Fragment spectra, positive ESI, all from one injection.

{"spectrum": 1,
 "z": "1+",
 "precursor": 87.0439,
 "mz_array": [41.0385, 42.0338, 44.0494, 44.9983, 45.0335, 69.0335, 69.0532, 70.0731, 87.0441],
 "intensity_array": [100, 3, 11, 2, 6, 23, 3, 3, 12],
 "ion": ["C3H5+ (CH2O2 lost)", "", "", "", "C2H5O+ (C2H2O lost)", "C4H5O+ (H2O lost)", "", "", "C4H7O2+ (precursor)"]}
-> C4H7O2+; most likely C4H6O2 as [M+H]+. No structure assigned. Elutes at 540 s. Energy setting: 50.
Ranked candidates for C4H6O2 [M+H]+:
- Crotonic acid, CC=CC(=O)O (11%)
- gamma-Butyrolactone, O=C1CCCO1 (8%)
- Cyclopropane carboxylic acid, O=C(O)C1CC1 (8%)
- Methacrylic acid, C=C(C)C(=O)O (4%)
- beta-Butyrolactone, CC1CC(=O)O1 (4%)
- none of these (65%)

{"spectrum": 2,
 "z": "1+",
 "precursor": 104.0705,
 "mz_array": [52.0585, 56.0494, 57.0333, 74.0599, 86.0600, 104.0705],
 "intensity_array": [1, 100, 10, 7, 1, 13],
 "ion": ["", "C3H6N+ (CH4O2 lost)", "C3H5O+ (CH5NO lost)", "C3H8NO+ (CH2O lost)", "", "C4H10NO2+ (precursor)"]}
-> The ion is C4H10NO2+. Elutes at 542 s. Energy setting: 50.

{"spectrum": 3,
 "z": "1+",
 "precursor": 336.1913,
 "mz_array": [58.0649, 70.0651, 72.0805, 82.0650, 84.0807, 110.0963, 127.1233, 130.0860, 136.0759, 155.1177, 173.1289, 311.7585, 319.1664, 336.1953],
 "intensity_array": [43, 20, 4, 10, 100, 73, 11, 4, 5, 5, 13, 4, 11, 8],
 "ion": ["C3H8N+", "C4H8N+", "", "C5H8N+", "C5H10N+", "C7H12N+", "C7H15N2+", "", "C8H10NO+", "C8H15N2O+", "C8H17N2O2+", "", "", "C17H26N3O4+ (precursor)"]}
-> The ion is C17H26N3O4+. Likely class: Carboxylic acids and derivatives. Elutes at 542 s. Energy setting: 50.

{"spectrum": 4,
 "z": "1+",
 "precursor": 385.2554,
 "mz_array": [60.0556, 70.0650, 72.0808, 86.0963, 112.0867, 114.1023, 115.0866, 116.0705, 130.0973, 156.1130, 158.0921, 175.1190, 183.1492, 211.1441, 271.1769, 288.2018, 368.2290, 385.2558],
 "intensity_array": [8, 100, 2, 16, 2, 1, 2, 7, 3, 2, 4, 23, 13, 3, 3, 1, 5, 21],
 "ion": ["", "C4H8N+", "", "C5H12N+", "", "", "", "C5H10NO2+", "", "", "C6H12N3O2+", "C6H15N4O2+", "C10H19N2O+", "", "", "", "C17H30N5O4+ (NH3 lost)", "C17H33N6O4+ (precursor)"]}
-> C17H33N6O4+; most likely C17H32N6O4 as [M+H]+. No structure assigned. Elutes at 543 s. Energy setting: 50.
Ranked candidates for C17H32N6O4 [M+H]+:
- prolylisoleucylarginine, CCC(C)C(NC(=O)C1CCCN1)C(=O)NC(CCCN=C(N)N)C(=O)O (34%)
- Pro-Leu-Arg, CC(C)CC(NC(=O)C1CCCN1)C(=O)NC(CCCN=C(N)N)C(=O)O (5%)
- none of these (61%)

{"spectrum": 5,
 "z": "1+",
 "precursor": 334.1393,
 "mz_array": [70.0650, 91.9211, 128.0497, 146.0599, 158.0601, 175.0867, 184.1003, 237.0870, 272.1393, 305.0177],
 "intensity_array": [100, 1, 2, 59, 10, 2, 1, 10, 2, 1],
 "ion": ["C4H8N+", "", "", "C9H8NO+", "C10H8NO+", "", "", "C11H13N2O4+ (C5H7NO lost)", "", ""]}
-> C16H20N3O5+; most likely C16H19N3O5 as [M+H]+. No structure assigned. Elutes at 543 s. Energy setting: 50.
Ranked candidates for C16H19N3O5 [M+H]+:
- O=C(O)C(CC1(O)C(=O)Nc2ccccc21)NC(=O)C1CCCN1 (in silico) (16%)
- none of these (84%)

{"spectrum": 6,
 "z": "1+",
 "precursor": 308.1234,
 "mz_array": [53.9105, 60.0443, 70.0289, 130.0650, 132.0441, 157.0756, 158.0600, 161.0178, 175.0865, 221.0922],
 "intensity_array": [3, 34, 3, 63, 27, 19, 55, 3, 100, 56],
 "ion": ["", "C2H6NO+", "", "C9H8N+", "C8H6NO+", "C10H9N2+", "C10H8NO+", "", "C10H11N2O+", "C11H13N2O3+ (C3H5NO2 lost)"]}
-> C14H18N3O5+; most likely C14H17N3O5 as [M+H]+. No structure assigned. Likely class: Carboxylic acids and derivatives. Elutes at 543 s. Energy setting: 50.
Ranked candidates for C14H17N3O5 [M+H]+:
- NC(CO)C(=O)NC(CC1C(=O)Nc2ccccc21)C(=O)O (in silico) (12%)
- NC(CC1C(=O)Nc2ccccc21)C(=O)NC(CO)C(=O)O (in silico) (5%)
- none of these (83%)

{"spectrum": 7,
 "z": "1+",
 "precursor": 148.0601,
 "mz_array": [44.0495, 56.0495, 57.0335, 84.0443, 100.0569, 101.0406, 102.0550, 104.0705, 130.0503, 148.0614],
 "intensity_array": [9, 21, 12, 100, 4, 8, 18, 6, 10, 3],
 "ion": ["C2H6N+", "C3H6N+ (C2H4O4 lost)", "C3H5O+ (C2H5NO3 lost)", "C4H6NO+ (CH2O2 + H2O lost)", "", "", "C4H8NO2+ (CH2O2 lost)", "C4H10NO2+ (CO2 lost)", "C5H8NO3+ (H2O lost)", "C5H10NO4+ (precursor)"]}
-> The ion is C5H10NO4+. Likely class: Carboxylic acids and derivatives. Elutes at 543 s. Energy setting: 50.

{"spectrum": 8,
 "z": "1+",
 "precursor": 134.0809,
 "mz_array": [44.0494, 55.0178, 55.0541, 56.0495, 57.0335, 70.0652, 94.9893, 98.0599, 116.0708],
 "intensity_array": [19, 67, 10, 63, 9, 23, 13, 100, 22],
 "ion": ["C2H6N+ (C3H6O3 lost)", "C3H3O+ (C2H9NO2 lost)", "C4H7+ (CH5NO3 lost)", "C3H6N+ (C2H6O3 lost)", "C3H5O+ (C2H7NO2 lost)", "C4H8N+ (CH2O2 + H2O lost)", "", "C5H8NO+ (2 H2O lost)", "C5H10NO2+ (H2O lost)"]}
-> C5H12NO3+; most likely C5H11NO3 as [M+H]+. No structure assigned. Likely class: Carboxylic acids and derivatives. Elutes at 543 s. Energy setting: 50.
Ranked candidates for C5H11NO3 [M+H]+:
- 5-amino-4-hydroxypentanoic acid, NCC(O)CCC(=O)O (40%)
- 5-amino-5-hydroxypentanoic acid, NC(O)CCCC(=O)O (12%)
- 4-amino-5-hydroxypentanoic acid, NC(CO)CCC(=O)O (6%)
- none of these (42%)

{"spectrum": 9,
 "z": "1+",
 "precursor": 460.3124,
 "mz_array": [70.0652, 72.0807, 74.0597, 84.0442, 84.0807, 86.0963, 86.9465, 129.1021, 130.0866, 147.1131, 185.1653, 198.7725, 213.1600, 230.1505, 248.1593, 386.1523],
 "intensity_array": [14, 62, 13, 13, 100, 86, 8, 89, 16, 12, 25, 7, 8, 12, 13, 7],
 "ion": ["C4H8N+", "C4H10N+", "C3H8NO+", "C4H6NO+", "C5H10N+", "C5H12N+", "", "C6H13N2O+", "C6H12NO2+", "C6H15N2O2+", "C10H21N2O+", "", "C11H21N2O2+", "C10H20N3O3+", "C10H22N3O4+", ""]}
-> C21H42N5O6+; most likely C21H41N5O6 as [M+H]+. No structure assigned. Likely class: Polypeptides. Elutes at 544 s. Energy setting: 50.
Ranked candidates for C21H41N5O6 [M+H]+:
- CCC(C)C(NC(=O)C(N)C(C)C)C(=O)NC(C(=O)NC(CCCCN)C(=O)O)C(C)O (in silico) (14%)
- none of these (86%)

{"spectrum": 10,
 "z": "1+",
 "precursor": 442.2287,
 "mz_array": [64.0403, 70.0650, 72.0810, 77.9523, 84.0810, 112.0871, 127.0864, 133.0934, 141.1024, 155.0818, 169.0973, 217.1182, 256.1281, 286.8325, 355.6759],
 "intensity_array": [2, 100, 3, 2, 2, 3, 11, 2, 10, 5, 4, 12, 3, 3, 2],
 "ion": ["", "C4H8N+", "", "", "", "", "C6H11N2O+", "", "C7H13N2O+", "C7H11N2O2+", "C8H13N2O2+", "C9H17N2O4+", "", "", ""]}
-> C19H32N5O7+; most likely C19H31N5O7 as [M+H]+. No structure assigned. Likely class: Polypeptides. Elutes at 544 s. Energy setting: 50.
Ranked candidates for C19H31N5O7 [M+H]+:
- CC(NC(=O)C1CCCN1C(=O)CN)C(=O)N1CCCC1C(=O)NC(C(=O)O)C(C)O (21%)
- CC(N)C(=O)N1CCCC1C(=O)NCC(=O)N1CCCC1C(=O)NC(C(=O)O)C(C)O (in silico) (14%)
- CC(NC(=O)C1CCCN1C(=O)C1CCCN1C(=O)CN)C(=O)NC(C(=O)O)C(C)O (4%)
- none of these (61%)

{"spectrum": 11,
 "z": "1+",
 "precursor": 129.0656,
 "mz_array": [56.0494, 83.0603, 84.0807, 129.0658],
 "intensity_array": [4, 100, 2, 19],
 "ion": ["", "C4H7N2+ (CH2O2 lost)", "", "C5H9N2O2+ (precursor)"]}
-> C5H9N2O2+; most likely C5H8N2O2 as [M+H]+. No structure assigned. Likely class: Carboxylic acids and derivatives. Elutes at 545 s. Energy setting: 50.
Ranked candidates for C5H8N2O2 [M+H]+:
- 1,4,5,6-tetrahydropyridazine-6-carboxylic acid, O=C(O)C1CCC=NN1 (15%)
- 2-Amino-4-cyanobutanoic acid, N#CCCC(N)C(=O)O (6%)
- 3-methyl-4,5-dihydro-1H-pyrazole-5-carboxylic acid, CC1=NNC(C(=O)O)C1 (4%)
- 1,4,5,6-tetrahydropyrimidine-6-carboxylic acid, O=C(O)C1CCN=CN1 (4%)
- none of these (71%)

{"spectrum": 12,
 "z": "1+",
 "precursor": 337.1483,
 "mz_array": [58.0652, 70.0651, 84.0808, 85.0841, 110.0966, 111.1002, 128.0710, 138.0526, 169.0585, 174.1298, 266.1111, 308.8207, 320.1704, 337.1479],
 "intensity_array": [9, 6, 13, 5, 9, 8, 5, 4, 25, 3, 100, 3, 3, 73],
 "ion": ["C3H8N+", "C4H8N+", "C5H10N+", "", "C7H12N+", "", "C6H10NO2+", "", "C5H10N2NaO3+", "", "C10H17N3NaO4+ (C3H5NO lost)", "", "", "C13H22N4NaO5+ (precursor)"]}
-> C13H22N4NaO5+; most likely C13H22N4O5 as [M+Na]+. No structure assigned. Likely class: Polypeptides. Elutes at 545 s. Energy setting: 50.
Ranked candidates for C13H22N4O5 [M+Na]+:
- CC(NC(=O)C1CCCN1C(=O)C(C)NC(=O)CN)C(=O)O (22%)
- CC(N)C(=O)NCC(=O)N1CCCC1C(=O)NC(C)C(=O)O (in silico) (4%)
- none of these (74%)

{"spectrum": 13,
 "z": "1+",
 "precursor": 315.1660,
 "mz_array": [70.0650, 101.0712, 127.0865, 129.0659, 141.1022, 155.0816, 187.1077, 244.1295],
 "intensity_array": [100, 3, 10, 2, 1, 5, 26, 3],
 "ion": ["C4H8N+", "", "C6H11N2O+", "", "", "C7H11N2O2+", "C8H15N2O3+", ""]}
-> C13H23N4O5+; most likely C13H22N4O5 as [M+H]+. No structure assigned. Likely class: Polypeptides. Elutes at 546 s. Energy setting: 50.
Ranked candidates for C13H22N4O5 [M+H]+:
- CC(N)C(=O)NCC(=O)N1CCCC1C(=O)NC(C)C(=O)O (in silico) (21%)
- none of these (79%)

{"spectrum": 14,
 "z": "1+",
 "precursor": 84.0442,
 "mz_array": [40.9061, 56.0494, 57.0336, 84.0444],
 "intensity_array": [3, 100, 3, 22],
 "ion": ["", "C3H6N+ (CO lost)", "", "C4H6NO+ (precursor)"]}
-> The ion is C4H6NO+. Possibly formed in the source. Elutes at 547 s. Energy setting: 50.

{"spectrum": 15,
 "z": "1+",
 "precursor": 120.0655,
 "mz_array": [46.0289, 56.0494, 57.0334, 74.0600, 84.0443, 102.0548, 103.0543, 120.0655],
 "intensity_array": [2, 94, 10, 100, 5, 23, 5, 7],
 "ion": ["", "C3H6N+ (CH2O2 + H2O lost)", "C3H5O+ (CH5NO2 lost)", "C3H8NO+ (CH2O2 lost)", "C4H6NO+ (2 H2O lost)", "C4H8NO2+ (H2O lost)", "", "C4H10NO3+ (precursor)"]}
-> C4H10NO3+; most likely C4H9NO3 as [M+H]+. No structure assigned. Likely class: Carboxylic acids and derivatives. Elutes at 548 s. Energy setting: 50.
Ranked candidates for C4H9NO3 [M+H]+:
- threonine, CC(O)C(N)C(=O)O (16%)
- none of these (84%)

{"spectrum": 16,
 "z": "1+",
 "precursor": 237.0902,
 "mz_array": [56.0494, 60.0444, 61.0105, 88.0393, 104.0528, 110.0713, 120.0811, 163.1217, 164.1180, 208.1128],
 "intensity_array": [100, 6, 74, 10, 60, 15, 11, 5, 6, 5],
 "ion": ["C3H6N+", "C2H6NO+", "C2H5S+", "C3H6NO2+", "C4H10NS+", "", "C8H10N+", "", "", ""]}
-> C8H17N2O4S+; most likely C8H16N2O4S as [M+H]+. No structure assigned. Elutes at 549 s. Energy setting: 50.
Ranked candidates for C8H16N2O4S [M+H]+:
- CSCCC(N)C(=O)NC(CO)C(=O)O (46%)
- none of these (54%)

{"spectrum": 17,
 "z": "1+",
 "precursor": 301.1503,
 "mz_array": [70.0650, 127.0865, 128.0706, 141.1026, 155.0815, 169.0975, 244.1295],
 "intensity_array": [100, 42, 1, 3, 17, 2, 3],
 "ion": ["C4H8N+", "C6H11N2O+", "", "", "C7H11N2O2+", "", ""]}
-> C12H21N4O5+; most likely C12H20N4O5 as [M+H]+. No structure assigned. Likely class: Polypeptides. Elutes at 549 s. Energy setting: 50.
Ranked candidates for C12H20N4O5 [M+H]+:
- CC(NC(=O)C1CCCN1C(=O)CN)C(=O)NCC(=O)O (in silico) (14%)
- none of these (86%)

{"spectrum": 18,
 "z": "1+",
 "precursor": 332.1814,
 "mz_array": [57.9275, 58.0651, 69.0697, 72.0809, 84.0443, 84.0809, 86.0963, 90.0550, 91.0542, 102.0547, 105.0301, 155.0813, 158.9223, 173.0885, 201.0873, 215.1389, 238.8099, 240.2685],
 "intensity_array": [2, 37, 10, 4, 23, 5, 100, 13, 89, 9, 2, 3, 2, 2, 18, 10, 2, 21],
 "ion": ["", "C3H8N+", "C5H9+", "C4H10N+", "C4H6NO+", "C5H10N+", "C5H12N+", "C3H8NO2+", "C7H7+", "C4H8NO2+", "", "", "", "", "C8H13N2O4+", "C10H19N2O3+", "", ""]}
-> C14H26N3O6+; most likely C14H25N3O6 as [M+H]+. No structure assigned. Likely class: Polypeptides. Elutes at 551 s. Energy setting: 50.
Ranked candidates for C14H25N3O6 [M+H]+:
- Ile-Ala-Glu, CCC(C)C(N)C(=O)NC(C)C(=O)NC(CCC(=O)O)C(=O)O (27%)
- Ala-Ile-Glu, CCC(C)C(NC(=O)C(C)N)C(=O)NC(CCC(=O)O)C(=O)O (13%)
- none of these (60%)

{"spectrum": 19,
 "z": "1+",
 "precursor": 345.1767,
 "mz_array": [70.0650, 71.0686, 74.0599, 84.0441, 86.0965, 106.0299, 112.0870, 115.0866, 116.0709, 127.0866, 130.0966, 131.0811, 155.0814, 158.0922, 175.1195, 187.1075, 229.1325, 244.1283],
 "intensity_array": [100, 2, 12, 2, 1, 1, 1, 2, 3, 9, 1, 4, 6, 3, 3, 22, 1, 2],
 "ion": ["C4H8N+", "", "C3H8NO+", "", "", "", "", "", "", "C6H11N2O+", "", "", "C7H11N2O2+", "", "", "C8H15N2O3+", "", ""]}
-> C14H25N4O6+; most likely C14H24N4O6 as [M+H]+. No structure assigned. Likely class: Polypeptides. Elutes at 552 s. Energy setting: 50.
Ranked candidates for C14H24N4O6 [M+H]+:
- CC(NC(=O)C1CCCN1C(=O)CNC(=O)C(N)C(C)O)C(=O)O (in silico) (18%)
- none of these (82%)

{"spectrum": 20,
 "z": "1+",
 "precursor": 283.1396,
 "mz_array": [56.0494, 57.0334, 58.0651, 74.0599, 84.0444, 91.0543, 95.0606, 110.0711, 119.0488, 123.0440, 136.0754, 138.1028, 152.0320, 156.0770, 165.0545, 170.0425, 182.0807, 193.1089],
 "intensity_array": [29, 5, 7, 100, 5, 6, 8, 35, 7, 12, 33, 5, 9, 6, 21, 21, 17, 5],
 "ion": ["C3H6N+", "C3H5O+", "C3H8N+", "C3H8NO+", "C4H6NO+", "C7H7+", "C5H7N2+", "C5H8N3+", "C8H7O+", "C7H7O2+", "C8H10NO+", "C7H12N3+", "", "C6H10N3O2+", "C9H9O3+", "C5H6N4O3+•", "C9H12NO3+", "C9H13N4O+ (C3H6O3 lost)"]}
-> The ion is C12H19N4O4+. This ion alone may not settle the call. Elutes at 552 s. Energy setting: 50.

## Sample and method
Organism or sample type: Escherichia coli
Instrument: Thermo Orbitrap Exploris 240
Time: 0 h
Strain: clinical isolate
Dose: 4x MIC
Material: culture supernatant
Title: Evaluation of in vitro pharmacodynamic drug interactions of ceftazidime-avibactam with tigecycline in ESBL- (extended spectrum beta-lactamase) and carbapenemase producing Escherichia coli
